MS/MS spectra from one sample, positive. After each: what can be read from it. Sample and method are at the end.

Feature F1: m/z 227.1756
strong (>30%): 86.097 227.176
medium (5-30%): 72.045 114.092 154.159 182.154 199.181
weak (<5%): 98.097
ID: Composition C12H23N2O2+; not identified further. Likely class: Carboxylic acids and derivatives. Confidence 1.00. Eluted at 2.5 min.

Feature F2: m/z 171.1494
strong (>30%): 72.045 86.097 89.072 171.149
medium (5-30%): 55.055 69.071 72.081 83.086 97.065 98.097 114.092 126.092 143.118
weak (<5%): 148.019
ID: Assigned ions: 89.072 C3H9N2O+, 86.097 C5H12N+, 72.045 C3H6NO+. Ion C9H19N2O+, likely [M+H]+ of C9H18N2O; structure open. Confidence 0.93. Eluted at 2.5 min.
Structure candidates for C9H18N2O [M+H]+, most likely first: 0.23 3-Cyclohexyl-1,1-dimethylurea, CN(C)C(=O)NC1CCCCC1 | 0.77 not listed

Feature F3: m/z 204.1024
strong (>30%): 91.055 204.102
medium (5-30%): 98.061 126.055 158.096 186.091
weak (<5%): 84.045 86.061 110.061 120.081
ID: Fragments: 158.096 C11H12N+, 126.055 C6H8NO2+, 91.055 C7H7+. Composition C12H14NO2+; not identified further. Confidence 1.00. Eluted at 2.5 min.

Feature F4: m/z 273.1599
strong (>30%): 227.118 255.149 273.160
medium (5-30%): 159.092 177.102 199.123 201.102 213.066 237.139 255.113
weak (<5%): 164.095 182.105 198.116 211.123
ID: Assigned ions: 255.149 C16H19N2O+, 237.139 C16H17N2+, 227.118 C14H15N2O+, 201.102 C12H13N2O+, 199.123 C13H15N2+, 177.102 C10H13N2O+. Ion C16H21N2O2+, likely [M+H]+ of C16H20N2O2; structure open. Confidence 0.93. Eluted at 2.5 min.

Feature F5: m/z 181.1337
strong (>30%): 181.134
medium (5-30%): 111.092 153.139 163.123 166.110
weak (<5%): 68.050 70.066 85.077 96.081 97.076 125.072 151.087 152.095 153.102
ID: Composition C10H17N2O+; not identified further. Confidence 0.98. Eluted at 2.6 min.

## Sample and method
Source: Bacillus subtilis
Sample metadata: treatment: sulfadimethoxine
Project: ChemProp2-Xenobiotic Metabolism
